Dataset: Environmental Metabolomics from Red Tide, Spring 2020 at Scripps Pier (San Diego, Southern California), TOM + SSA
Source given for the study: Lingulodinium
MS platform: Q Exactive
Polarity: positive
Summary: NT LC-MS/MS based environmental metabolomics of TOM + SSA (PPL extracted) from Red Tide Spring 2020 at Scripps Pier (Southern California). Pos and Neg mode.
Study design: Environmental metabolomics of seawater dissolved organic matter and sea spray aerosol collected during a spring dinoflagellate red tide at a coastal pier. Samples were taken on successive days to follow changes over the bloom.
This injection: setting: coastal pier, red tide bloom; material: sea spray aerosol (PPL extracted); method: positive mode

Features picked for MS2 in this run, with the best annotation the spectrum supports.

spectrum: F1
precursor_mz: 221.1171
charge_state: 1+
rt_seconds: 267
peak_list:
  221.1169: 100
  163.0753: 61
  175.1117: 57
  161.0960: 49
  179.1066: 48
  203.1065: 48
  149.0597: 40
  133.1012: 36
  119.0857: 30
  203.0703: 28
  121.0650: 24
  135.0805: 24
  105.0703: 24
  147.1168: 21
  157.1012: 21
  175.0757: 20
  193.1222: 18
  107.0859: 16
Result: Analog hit: artemisinin | CC1CCC2C(C)C(=O)OC3OC4(C)CCC1C32OO4 | [M+H-2H2O]+ | delta -26.0157 | -C2H2. That gives C13H17O3+. Treat the relationship as a lead only.
Peak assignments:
221.1169: C13H17O3+ precursor
203.1065: C13H15O2+
193.1222: C12H17O2+
179.1066: C11H15O2+
175.1117: C12H15O+
163.0753: C10H11O2+
161.0960: C11H13O+
157.1012: C12H13+
147.1168: C11H15+
121.0650: C8H9O+
119.0857: C9H11+
107.0859: C8H11+
105.0703: C8H9+

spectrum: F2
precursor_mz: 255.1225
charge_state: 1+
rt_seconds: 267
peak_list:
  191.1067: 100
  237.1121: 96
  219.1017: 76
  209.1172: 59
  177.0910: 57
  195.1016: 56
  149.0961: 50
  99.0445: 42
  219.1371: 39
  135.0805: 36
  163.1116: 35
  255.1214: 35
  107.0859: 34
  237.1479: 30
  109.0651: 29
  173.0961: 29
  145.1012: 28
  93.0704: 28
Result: Ion C13H19O5+, likely [M+H]+ of C13H18O5; structure open. Estimated probability 0.85.
Peak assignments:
255.1214: C13H19O5+ precursor
237.1121: C13H17O4+
219.1017: C13H15O3+
209.1172: C12H17O3+
195.1016: C11H15O3+
191.1067: C12H15O2+
177.0910: C11H13O2+
173.0961: C12H13O+
163.1116: C11H15O+
145.1012: C11H13+
109.0651: C7H9O+
107.0859: C8H11+
99.0445: C5H7O2+
93.0704: C7H9+

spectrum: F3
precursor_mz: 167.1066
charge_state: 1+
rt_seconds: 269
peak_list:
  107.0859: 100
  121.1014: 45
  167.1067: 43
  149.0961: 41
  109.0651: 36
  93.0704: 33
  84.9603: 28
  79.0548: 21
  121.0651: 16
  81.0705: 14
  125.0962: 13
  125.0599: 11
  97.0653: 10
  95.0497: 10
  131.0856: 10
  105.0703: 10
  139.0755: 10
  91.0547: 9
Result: Composition C10H15O2+; not identified further. Estimated probability 1.00.
Peak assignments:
167.1067: C10H15O2+ precursor
139.0755: C8H11O2+
131.0856: C10H11+
125.0962: C8H13O+
125.0599: C7H9O2+
121.0651: C8H9O+
109.0651: C7H9O+
107.0859: C8H11+
105.0703: C8H9+
97.0653: C6H9O+
95.0497: C6H7O+
93.0704: C7H9+
91.0547: C7H7+
81.0705: C6H9+
79.0548: C6H7+

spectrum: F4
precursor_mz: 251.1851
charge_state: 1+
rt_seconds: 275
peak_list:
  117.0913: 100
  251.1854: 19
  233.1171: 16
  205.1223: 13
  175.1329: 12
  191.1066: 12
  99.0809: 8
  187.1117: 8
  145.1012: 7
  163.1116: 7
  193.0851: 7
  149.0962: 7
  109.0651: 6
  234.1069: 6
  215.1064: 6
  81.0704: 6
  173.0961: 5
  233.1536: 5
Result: Ion C12H27O5+, likely [M+H]+ of C12H26O5; structure open. Likely class: Organooxygen compounds. Estimated probability 0.98.
Peak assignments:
251.1854: C12H27O5+ precursor
175.1329: C9H19O3+
163.1116: C11H15O+
117.0913: C6H13O2+
109.0651: C7H9O+
99.0809: C6H11O+
81.0704: C6H9+

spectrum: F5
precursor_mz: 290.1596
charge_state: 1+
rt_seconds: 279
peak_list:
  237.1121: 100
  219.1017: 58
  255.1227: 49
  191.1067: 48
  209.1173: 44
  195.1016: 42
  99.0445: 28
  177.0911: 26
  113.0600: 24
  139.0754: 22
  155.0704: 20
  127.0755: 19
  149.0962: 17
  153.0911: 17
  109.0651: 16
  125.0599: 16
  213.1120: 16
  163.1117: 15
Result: Composition C13H24NO6+; not identified further. Estimated probability 1.00.
Peak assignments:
255.1227: C13H19O5+
237.1121: C13H17O4+
219.1017: C13H15O3+
213.1120: C11H17O4+
209.1173: C12H17O3+
195.1016: C11H15O3+
191.1067: C12H15O2+
177.0911: C11H13O2+
163.1117: C11H15O+
155.0704: C8H11O3+
153.0911: C9H13O2+
139.0754: C8H11O2+
127.0755: C7H11O2+
125.0599: C7H9O2+
113.0600: C6H9O2+
109.0651: C7H9O+
99.0445: C5H7O2+

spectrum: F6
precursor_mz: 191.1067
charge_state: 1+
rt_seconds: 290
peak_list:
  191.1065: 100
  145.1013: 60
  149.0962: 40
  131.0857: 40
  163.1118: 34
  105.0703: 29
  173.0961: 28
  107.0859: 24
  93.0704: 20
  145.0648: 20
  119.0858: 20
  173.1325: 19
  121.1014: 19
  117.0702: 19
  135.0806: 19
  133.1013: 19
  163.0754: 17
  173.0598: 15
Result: Composition C12H15O2+; not identified further. Estimated probability 1.00.
Peak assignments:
191.1065: C12H15O2+ precursor
173.0961: C12H13O+
163.1118: C11H15O+
163.0754: C10H11O2+
145.1013: C11H13+
145.0648: C10H9O+
131.0857: C10H11+
119.0858: C9H11+
117.0702: C9H9+
107.0859: C8H11+
105.0703: C8H9+
93.0704: C7H9+

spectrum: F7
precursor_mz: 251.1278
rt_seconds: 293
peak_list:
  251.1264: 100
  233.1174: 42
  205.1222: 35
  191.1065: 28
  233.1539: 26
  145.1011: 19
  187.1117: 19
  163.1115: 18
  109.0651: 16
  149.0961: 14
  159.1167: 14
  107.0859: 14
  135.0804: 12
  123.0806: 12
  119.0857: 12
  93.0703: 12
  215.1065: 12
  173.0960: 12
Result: Unknown.

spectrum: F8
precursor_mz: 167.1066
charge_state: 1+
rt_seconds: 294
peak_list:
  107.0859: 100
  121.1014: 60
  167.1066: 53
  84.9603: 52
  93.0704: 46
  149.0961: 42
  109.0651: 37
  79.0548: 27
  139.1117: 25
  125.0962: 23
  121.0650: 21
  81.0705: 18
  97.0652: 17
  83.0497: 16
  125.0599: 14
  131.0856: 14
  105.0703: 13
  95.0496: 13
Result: Composition C10H15O2+; not identified further. Estimated probability 1.00.
Peak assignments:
167.1066: C10H15O2+ precursor
139.1117: C9H15O+
131.0856: C10H11+
125.0962: C8H13O+
125.0599: C7H9O2+
121.0650: C8H9O+
109.0651: C7H9O+
107.0859: C8H11+
105.0703: C8H9+
97.0652: C6H9O+
95.0496: C6H7O+
93.0704: C7H9+
83.0497: C5H7O+
81.0705: C6H9+
79.0548: C6H7+

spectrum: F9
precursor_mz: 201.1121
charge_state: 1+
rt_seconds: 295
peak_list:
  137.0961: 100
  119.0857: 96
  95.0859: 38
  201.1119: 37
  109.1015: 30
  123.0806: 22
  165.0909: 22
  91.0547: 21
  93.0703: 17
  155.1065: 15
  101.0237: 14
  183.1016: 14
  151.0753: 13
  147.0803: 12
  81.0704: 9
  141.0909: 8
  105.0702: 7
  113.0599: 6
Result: Composition C10H17O4+; not identified further. Estimated probability 1.00.
Peak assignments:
201.1119: C10H17O4+ precursor
183.1016: C10H15O3+
165.0909: C10H13O2+
155.1065: C9H15O2+
151.0753: C9H11O2+
147.0803: C10H11O+
141.0909: C8H13O2+
119.0857: C9H11+
113.0599: C6H9O2+
109.1015: C8H13+
105.0702: C8H9+
101.0237: C4H5O3+
95.0859: C7H11+
93.0703: C7H9+
91.0547: C7H7+
81.0704: C6H9+

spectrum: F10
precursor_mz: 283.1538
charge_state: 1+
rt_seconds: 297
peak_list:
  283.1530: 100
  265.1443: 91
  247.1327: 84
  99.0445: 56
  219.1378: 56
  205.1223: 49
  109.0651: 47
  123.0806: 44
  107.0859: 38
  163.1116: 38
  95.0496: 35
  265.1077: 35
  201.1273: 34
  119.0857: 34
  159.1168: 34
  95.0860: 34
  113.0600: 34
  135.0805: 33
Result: Composition C15H23O5+; not identified further. Estimated probability 1.00.
Peak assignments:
283.1530: C15H23O5+ precursor
265.1443: C15H21O4+
247.1327: C15H19O3+
219.1378: C14H19O2+
205.1223: C13H17O2+
201.1273: C14H17O+
163.1116: C11H15O+
159.1168: C12H15+
119.0857: C9H11+
113.0600: C6H9O2+
109.0651: C7H9O+
107.0859: C8H11+
99.0445: C5H7O2+
95.0860: C7H11+
95.0496: C6H7O+

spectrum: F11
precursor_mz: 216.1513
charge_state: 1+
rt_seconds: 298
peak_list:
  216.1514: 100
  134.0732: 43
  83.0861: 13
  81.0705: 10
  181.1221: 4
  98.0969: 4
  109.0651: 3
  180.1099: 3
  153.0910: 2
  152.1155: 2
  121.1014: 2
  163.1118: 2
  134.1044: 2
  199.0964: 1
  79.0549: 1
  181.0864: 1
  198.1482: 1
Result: Ion C12H23ClN+, likely [M+H]+ of C12H22ClN; structure open. Estimated probability 0.97.
Peak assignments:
216.1514: C12H23ClN+ precursor
134.0732: C6H13ClN+
98.0969: C6H12N+
83.0861: C6H11+
81.0705: C6H9+
Chance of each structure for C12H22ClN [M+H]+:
2-chloro-N-cyclohexylcyclohexan-1-amine, ClC1CCCCC1NC1CCCCC1 0.29
4-chloro-N-cyclohexylcyclohexan-1-amine, ClC1CCC(NC2CCCCC2)CC1 0.04
N-[(3-chlorocyclopentyl)methyl]cyclohexanamine, ClC1CCC(CNC2CCCCC2)C1 0.03
none of these 0.64

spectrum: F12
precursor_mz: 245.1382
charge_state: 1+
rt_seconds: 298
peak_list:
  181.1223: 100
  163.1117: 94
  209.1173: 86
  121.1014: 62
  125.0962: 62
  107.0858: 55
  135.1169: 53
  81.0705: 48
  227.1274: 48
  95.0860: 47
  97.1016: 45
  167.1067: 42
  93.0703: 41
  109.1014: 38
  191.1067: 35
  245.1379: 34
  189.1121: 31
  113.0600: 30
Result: Ion C12H21O5+, likely [M+H]+ of C12H20O5; structure open. Estimated probability 0.72.
Peak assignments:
245.1379: C12H21O5+ precursor
227.1274: C12H19O4+
209.1173: C12H17O3+
191.1067: C12H15O2+
189.1121: C9H17O4+
181.1223: C11H17O2+
167.1067: C10H15O2+
163.1117: C11H15O+
135.1169: C10H15+
125.0962: C8H13O+
113.0600: C6H9O2+
109.1014: C8H13+
107.0858: C8H11+
97.1016: C7H13+
95.0860: C7H11+
93.0703: C7H9+
81.0705: C6H9+

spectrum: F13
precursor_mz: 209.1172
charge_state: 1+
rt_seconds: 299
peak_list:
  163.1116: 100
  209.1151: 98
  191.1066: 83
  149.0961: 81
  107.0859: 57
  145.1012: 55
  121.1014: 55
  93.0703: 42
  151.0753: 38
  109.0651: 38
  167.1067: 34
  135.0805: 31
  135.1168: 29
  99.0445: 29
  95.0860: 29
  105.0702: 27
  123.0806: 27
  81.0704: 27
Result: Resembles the [M+H-H2O]+ spectrum of 5-(6-Methyl-6-hydroxyheptyl)furan-2(5H)-one (CC(C)(O)CCCCCC1C=CC(=O)O1, m/z 195.1380); the precursor differs by +O -H2. That gives C12H17O3+. The link is tentative. May be an in-source fragment of F12.
Peak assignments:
191.1066: C12H15O2+
163.1116: C11H15O+
135.1168: C10H15+
109.0651: C7H9O+
107.0859: C8H11+
105.0702: C8H9+
99.0445: C5H7O2+
95.0860: C7H11+
93.0703: C7H9+
81.0704: C6H9+

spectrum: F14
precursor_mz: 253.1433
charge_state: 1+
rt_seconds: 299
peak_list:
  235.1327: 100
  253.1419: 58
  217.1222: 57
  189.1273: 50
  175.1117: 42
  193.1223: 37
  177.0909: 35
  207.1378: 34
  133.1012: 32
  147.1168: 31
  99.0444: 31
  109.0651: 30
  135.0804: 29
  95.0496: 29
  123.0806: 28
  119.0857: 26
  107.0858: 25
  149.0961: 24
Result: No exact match. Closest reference: artemisinin, CC1CCC2C(C)C(=O)OC3OC4(C)CCC1C32OO4 ([M+H-H2O]+ 265.1434), shifted by -12.0000 (-C). That gives C14H21O4+. The scaffold is a hypothesis.
Peak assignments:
253.1419: C14H21O4+ precursor
235.1327: C14H19O3+
217.1222: C14H17O2+
207.1378: C13H19O2+
193.1223: C12H17O2+
189.1273: C13H17O+
177.0909: C11H13O2+
175.1117: C12H15O+
147.1168: C11H15+
119.0857: C9H11+
109.0651: C7H9O+
107.0858: C8H11+
99.0444: C5H7O2+
95.0496: C6H7O+

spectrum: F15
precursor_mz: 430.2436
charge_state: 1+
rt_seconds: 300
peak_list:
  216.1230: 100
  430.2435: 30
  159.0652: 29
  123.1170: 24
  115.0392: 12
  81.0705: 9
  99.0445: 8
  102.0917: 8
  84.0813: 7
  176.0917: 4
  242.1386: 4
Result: Composition C21H36NO8+; not identified further. Likely class: Carboxylic acids and derivatives. Estimated probability 0.99.
Peak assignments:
430.2435: C21H36NO8+ precursor
242.1386: C12H20NO4+
216.1230: C10H18NO4+
176.0917: C7H14NO4+
159.0652: C7H11O4+
123.1170: C9H15+
115.0392: C5H7O3+
102.0917: C5H12NO+
99.0445: C5H7O2+
84.0813: C5H10N+
81.0705: C6H9+

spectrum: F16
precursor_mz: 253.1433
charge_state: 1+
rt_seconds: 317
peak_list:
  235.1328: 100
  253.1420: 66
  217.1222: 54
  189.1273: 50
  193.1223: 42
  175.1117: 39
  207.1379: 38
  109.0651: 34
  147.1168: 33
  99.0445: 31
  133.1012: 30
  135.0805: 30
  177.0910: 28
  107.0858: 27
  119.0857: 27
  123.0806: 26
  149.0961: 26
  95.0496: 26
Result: Not annotated.

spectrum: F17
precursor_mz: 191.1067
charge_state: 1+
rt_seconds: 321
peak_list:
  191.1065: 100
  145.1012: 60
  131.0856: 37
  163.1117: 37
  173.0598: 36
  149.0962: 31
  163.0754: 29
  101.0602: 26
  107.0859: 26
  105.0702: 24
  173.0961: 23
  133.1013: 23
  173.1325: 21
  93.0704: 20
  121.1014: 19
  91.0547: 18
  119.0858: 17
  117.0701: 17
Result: Composition C12H15O2+; not identified further. Estimated probability 1.00.
Peak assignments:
191.1065: C12H15O2+ precursor
173.0961: C12H13O+
163.1117: C11H15O+
163.0754: C10H11O2+
145.1012: C11H13+
131.0856: C10H11+
119.0858: C9H11+
117.0701: C9H9+
107.0859: C8H11+
105.0702: C8H9+
101.0602: C5H9O2+
93.0704: C7H9+
91.0547: C7H7+

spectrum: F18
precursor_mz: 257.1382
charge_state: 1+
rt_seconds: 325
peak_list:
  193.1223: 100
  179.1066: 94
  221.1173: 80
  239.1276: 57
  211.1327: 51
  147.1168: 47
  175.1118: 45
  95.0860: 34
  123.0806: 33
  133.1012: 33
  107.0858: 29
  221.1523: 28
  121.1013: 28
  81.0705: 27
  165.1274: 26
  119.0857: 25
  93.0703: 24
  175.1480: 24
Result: Ion C13H21O5+, likely [M+H]+ of C13H20O5; structure open. Estimated probability 0.87.
Peak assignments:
239.1276: C13H19O4+
221.1173: C13H17O3+
211.1327: C12H19O3+
193.1223: C12H17O2+
179.1066: C11H15O2+
175.1118: C12H15O+
165.1274: C11H17O+
147.1168: C11H15+
119.0857: C9H11+
107.0858: C8H11+
95.0860: C7H11+
93.0703: C7H9+
81.0705: C6H9+

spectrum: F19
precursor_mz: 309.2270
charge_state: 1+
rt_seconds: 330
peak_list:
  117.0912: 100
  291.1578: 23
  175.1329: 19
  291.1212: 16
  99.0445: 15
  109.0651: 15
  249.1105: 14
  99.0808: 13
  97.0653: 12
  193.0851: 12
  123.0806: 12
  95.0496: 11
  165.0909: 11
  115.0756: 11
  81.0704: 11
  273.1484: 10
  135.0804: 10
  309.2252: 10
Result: Ion C15H33O6+, likely [M+H]+ of C15H32O6; structure open. Estimated probability 0.94.
Peak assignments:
309.2252: C15H33O6+ precursor
175.1329: C9H19O3+
165.0909: C10H13O2+
117.0912: C6H13O2+
115.0756: C6H11O2+
109.0651: C7H9O+
99.0808: C6H11O+
99.0445: C5H7O2+
97.0653: C6H9O+
95.0496: C6H7O+
81.0704: C6H9+

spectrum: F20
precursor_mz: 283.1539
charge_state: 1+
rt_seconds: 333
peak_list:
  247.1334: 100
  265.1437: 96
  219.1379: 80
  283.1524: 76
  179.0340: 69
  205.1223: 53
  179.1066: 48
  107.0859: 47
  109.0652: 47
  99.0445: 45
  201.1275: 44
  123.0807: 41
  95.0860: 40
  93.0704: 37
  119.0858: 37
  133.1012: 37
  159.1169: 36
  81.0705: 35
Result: No confident match or formula.

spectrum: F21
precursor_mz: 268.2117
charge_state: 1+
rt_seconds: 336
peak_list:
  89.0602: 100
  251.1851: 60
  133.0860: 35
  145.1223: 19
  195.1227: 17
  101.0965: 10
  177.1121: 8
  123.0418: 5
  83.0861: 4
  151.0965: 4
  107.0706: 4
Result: C12H26O5, seen as [M+NH4]+; assigned to Tetraethyleneglycol monobutyl ether, CCCCOCCOCCOCCOCCO. Likely class: Organooxygen compounds. Estimated probability 0.92.
Peak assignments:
251.1851: C12H27O5+
195.1227: C8H19O5+ (piece *OCCOCCOCCOCCO)
145.1223: C8H17O2+ (piece *CCOCCOCCCC)
101.0965: C6H13O+ (piece *CCOCCCC)
89.0602: C4H9O2+ (piece *CCOCCO)
83.0861: C6H11+
Chance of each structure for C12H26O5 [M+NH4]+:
Tetraethyleneglycol monobutyl ether, CCCCOCCOCCOCCOCCO 0.92
none of these 0.08

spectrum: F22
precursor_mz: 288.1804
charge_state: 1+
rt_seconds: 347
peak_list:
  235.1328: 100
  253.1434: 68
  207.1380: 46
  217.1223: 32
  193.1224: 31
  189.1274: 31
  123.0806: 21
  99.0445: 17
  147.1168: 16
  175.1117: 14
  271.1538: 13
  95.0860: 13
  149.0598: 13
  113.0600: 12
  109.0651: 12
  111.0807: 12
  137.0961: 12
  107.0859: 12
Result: Ion C14H26NO5+, likely [M+NH4]+ of C14H22O5; structure open. Estimated probability 0.95.
Peak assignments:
271.1538: C14H23O5+
253.1434: C14H21O4+
235.1328: C14H19O3+
217.1223: C14H17O2+
207.1380: C13H19O2+
193.1224: C12H17O2+
189.1274: C13H17O+
175.1117: C12H15O+
149.0598: C9H9O2+
147.1168: C11H15+
113.0600: C6H9O2+
111.0807: C7H11O+
109.0651: C7H9O+
107.0859: C8H11+
99.0445: C5H7O2+
95.0860: C7H11+

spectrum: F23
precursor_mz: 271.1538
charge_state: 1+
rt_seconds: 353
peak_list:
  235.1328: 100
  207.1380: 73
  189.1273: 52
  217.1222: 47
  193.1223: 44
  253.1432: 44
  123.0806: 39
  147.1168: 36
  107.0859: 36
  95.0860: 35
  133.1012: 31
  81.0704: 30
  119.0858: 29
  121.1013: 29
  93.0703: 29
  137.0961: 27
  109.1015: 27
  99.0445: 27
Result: Ion C14H23O5+, likely [M+H]+ of C14H22O5; structure open. Estimated probability 0.89.
Peak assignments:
253.1432: C14H21O4+
235.1328: C14H19O3+
217.1222: C14H17O2+
207.1380: C13H19O2+
193.1223: C12H17O2+
189.1273: C13H17O+
147.1168: C11H15+
119.0858: C9H11+
109.1015: C8H13+
107.0859: C8H11+
99.0445: C5H7O2+
95.0860: C7H11+
93.0703: C7H9+
81.0704: C6H9+

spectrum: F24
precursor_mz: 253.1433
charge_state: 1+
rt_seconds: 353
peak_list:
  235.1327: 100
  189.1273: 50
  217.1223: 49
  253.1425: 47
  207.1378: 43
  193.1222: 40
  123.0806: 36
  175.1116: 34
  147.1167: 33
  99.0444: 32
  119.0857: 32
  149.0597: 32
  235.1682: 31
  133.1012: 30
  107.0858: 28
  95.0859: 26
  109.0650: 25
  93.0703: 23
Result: Composition C14H21O4+; not identified further. Estimated probability 1.00.
Peak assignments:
253.1425: C14H21O4+ precursor
235.1327: C14H19O3+
217.1223: C14H17O2+
207.1378: C13H19O2+
193.1222: C12H17O2+
189.1273: C13H17O+
175.1116: C12H15O+
149.0597: C9H9O2+
147.1167: C11H15+
119.0857: C9H11+
109.0650: C7H9O+
107.0858: C8H11+
99.0444: C5H7O2+
95.0859: C7H11+
93.0703: C7H9+

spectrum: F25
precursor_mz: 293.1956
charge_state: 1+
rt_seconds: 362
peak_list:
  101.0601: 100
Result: Ion C14H29O6+, likely [M+H]+ of C14H28O6; structure open. Estimated probability 0.97.
Peak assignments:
101.0601: C5H9O2+
Chance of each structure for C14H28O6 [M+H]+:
CCC(=O)OCCOCCOCCOCCOC(C)C (in silico) 0.05
CC(=O)OCC(C)OCC(C)OCC(C)OCC(C)O (in silico) 0.04
CC(=O)OC(C)COC(C)COC(C)COC(C)CO (in silico) 0.03
none of these 0.88

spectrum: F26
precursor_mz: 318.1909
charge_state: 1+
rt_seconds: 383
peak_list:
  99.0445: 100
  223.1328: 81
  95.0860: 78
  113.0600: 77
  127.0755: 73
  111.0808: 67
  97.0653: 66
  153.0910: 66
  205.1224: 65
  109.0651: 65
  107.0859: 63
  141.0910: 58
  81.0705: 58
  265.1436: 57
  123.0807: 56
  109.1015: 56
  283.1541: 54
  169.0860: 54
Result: Composition C15H28NO6+; not identified further. Estimated probability 0.99.
Peak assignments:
283.1541: C15H23O5+
265.1436: C15H21O4+
223.1328: C13H19O3+
205.1224: C13H17O2+
169.0860: C9H13O3+
153.0910: C9H13O2+
141.0910: C8H13O2+
127.0755: C7H11O2+
113.0600: C6H9O2+
111.0808: C7H11O+
109.1015: C8H13+
109.0651: C7H9O+
107.0859: C8H11+
99.0445: C5H7O2+
97.0653: C6H9O+
95.0860: C7H11+
81.0705: C6H9+

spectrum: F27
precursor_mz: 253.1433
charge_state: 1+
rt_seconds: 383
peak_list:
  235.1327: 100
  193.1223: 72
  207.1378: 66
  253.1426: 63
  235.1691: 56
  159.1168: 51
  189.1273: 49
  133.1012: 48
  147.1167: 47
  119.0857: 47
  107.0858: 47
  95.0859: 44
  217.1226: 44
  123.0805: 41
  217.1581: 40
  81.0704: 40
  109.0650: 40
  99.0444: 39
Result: Composition C14H21O4+; not identified further. Estimated probability 1.00.
Peak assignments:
253.1426: C14H21O4+ precursor
235.1327: C14H19O3+
217.1226: C14H17O2+
207.1378: C13H19O2+
193.1223: C12H17O2+
189.1273: C13H17O+
159.1168: C12H15+
147.1167: C11H15+
119.0857: C9H11+
109.0650: C7H9O+
107.0858: C8H11+
99.0444: C5H7O2+
95.0859: C7H11+
81.0704: C6H9+

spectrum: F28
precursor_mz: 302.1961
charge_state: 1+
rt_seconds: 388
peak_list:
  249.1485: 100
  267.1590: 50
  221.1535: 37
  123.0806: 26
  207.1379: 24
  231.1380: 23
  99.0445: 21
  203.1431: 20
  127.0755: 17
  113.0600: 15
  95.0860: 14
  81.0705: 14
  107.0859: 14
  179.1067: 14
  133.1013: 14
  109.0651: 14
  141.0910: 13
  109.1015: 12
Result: Level 3: related to the [M+NH4]+ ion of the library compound, C=CC(C)(O)CCC=C(C)C1CC=C(C)C(=O)O1, with +H2O2 (+34.0055 Da). Likely C15H24O5, observed as [M+NH4]+. Treat the relationship as a lead only.
Peak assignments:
267.1590: C15H23O4+
249.1485: C15H21O3+
231.1380: C15H19O2+
221.1535: C14H21O2+
207.1379: C13H19O2+
141.0910: C8H13O2+
127.0755: C7H11O2+
113.0600: C6H9O2+
109.1015: C8H13+
109.0651: C7H9O+
107.0859: C8H11+
99.0445: C5H7O2+
95.0860: C7H11+
81.0705: C6H9+

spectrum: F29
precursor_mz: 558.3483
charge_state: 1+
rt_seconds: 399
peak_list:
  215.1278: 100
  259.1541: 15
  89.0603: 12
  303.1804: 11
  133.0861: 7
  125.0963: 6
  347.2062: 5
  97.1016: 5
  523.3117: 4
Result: Ion C25H52NO12+, likely [M+NH4]+ of C25H48O12; structure open. Estimated probability 1.00.
Peak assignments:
523.3117: C25H47O11+
303.1804: C15H27O6+
259.1541: C13H23O5+
215.1278: C11H19O4+
125.0963: C8H13O+
97.1016: C7H13+
89.0603: C4H9O2+
Chance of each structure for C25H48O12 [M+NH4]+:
O=C(O)CCCCCCCC(=O)OCCOCCOCCOCCOCCOCCOCCOCCO (in silico) 0.13
O=C(CCCCCCCC(=O)OCCOCCOCCOCCO)OCCOCCOCCOCCO (in silico) 0.09
none of these 0.78
